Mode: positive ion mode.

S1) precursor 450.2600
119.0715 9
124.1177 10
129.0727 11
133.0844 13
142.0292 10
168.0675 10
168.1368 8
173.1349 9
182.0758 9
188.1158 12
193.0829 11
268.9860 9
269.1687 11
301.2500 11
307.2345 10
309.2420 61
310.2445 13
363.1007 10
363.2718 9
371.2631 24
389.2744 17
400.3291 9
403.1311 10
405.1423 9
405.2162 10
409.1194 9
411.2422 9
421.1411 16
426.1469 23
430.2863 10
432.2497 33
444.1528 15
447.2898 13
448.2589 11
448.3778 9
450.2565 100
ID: LPE 16:2, C21H40NO7P, [M+H]+; lysophosphatidylethanolamine by its class-specific fragments. Double-bond position and branching are not determined. Eluted at 5.1 min.
Fragment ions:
m/z 168.1368 C10H18NO+
m/z 309.2420 C19H33O3+
m/z 432.2497 C21H39NO6P+ (H2O lost)
m/z 450.2565 C21H41NO7P+ precursor

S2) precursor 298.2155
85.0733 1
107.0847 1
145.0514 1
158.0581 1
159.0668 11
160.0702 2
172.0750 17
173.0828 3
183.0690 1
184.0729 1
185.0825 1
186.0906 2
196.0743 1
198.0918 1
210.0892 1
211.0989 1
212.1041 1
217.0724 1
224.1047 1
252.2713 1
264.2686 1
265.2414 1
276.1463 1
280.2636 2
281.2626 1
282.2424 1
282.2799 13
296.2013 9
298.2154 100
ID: Ion C20H28NO+, likely [M+H]+ of C20H27NO; structure open. Class: Quinolines and derivatives. Estimated probability 0.95. Eluted at 5.7 min.
Fragment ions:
m/z 107.0847 C8H11+
m/z 159.0668 C10H9NO+•
m/z 172.0750 C11H10NO+
m/z 173.0828 C11H11NO+•
m/z 186.0906 C12H12NO+
m/z 298.2154 C20H28NO+ precursor

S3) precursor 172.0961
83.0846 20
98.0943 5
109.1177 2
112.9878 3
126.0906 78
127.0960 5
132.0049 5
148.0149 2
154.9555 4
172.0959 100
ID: Ion C8H14NO3+, likely [M+H]+ of C8H13NO3; structure open. Class: Carboxylic acids and derivatives. Estimated probability 0.98. Eluted at 2.3 min.
Fragment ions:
m/z 83.0846 C6H11+ (C2H3NO3 lost)
m/z 126.0906 C7H12NO+ (CH2O2 lost)
m/z 172.0959 C8H14NO3+ precursor

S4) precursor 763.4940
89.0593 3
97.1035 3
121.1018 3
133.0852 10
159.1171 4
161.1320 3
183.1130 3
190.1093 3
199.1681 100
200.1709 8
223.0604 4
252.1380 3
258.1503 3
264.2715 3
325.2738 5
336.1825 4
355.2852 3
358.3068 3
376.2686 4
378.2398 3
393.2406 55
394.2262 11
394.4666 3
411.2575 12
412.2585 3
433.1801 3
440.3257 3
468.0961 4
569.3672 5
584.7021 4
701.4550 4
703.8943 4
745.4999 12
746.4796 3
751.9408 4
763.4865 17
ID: Composition C48H68NaO6+; not identified further. Another ion of the same compound would help confirm this. Estimated probability 0.93. Eluted at 5.6 min.
Fragment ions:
m/z 199.1681 C12H23O2+
m/z 223.0604 C11H11O5+
m/z 325.2738 C20H37O3+
m/z 763.4865 C48H68NaO6+ precursor

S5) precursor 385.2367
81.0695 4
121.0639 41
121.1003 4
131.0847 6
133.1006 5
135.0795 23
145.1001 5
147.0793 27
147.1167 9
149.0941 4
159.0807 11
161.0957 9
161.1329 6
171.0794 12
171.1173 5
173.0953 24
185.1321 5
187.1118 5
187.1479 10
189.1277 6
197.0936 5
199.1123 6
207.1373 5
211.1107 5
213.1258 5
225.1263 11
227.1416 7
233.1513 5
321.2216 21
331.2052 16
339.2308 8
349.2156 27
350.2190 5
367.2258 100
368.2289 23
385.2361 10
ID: Level 3: related to the [M+H-2H2O]+ ion of 3-alpha-7-beta-12-keto, CC(CCC(=O)O)C1CCC2C3C(O)CC4CC(O)CCC4(C)C3CC(=O)C12C, with +O -H2 (+13.9793 Da). Ion formula C24H33O4+. The scaffold is a hypothesis. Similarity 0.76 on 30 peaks. Eluted at 4.6 min.
Fragment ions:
m/z 121.0639 C8H9O+
m/z 121.1003 C9H13+
m/z 131.0847 C10H11+
m/z 133.1006 C10H13+
m/z 135.0795 C9H11O+
m/z 145.1001 C11H13+
m/z 147.0793 C10H11O+
m/z 147.1167 C11H15+
m/z 159.0807 C11H11O+
m/z 161.0957 C11H13O+
m/z 161.1329 C12H17+
m/z 171.0794 C12H11O+
m/z 171.1173 C13H15+
m/z 173.0953 C12H13O+
m/z 185.1321 C14H17+
m/z 187.1118 C13H15O+
m/z 187.1479 C14H19+
m/z 189.1277 C13H17O+
m/z 211.1107 C15H15O+
m/z 213.1258 C15H17O+
m/z 225.1263 C16H17O+
m/z 227.1416 C16H19O+
m/z 321.2216 C23H29O+ (CH2O2 + H2O lost)
m/z 331.2052 C24H27O+ (3 H2O lost)
m/z 339.2308 C23H31O2+ (CH2O2 lost)
m/z 349.2156 C24H29O2+ (2 H2O lost)
m/z 367.2258 C24H31O3+ (H2O lost)
m/z 385.2361 C24H33O4+ precursor

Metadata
Organism: Homo sapiens
Mass spectrometer: maXis impact HD
Method: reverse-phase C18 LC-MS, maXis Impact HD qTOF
Extract: 90% ethanol-water
Material: stool (fecal swab)
Dataset: American Gut Phase 1 - Metabolomics
Keywords: human, stool, fecal, metabolome
MassIVE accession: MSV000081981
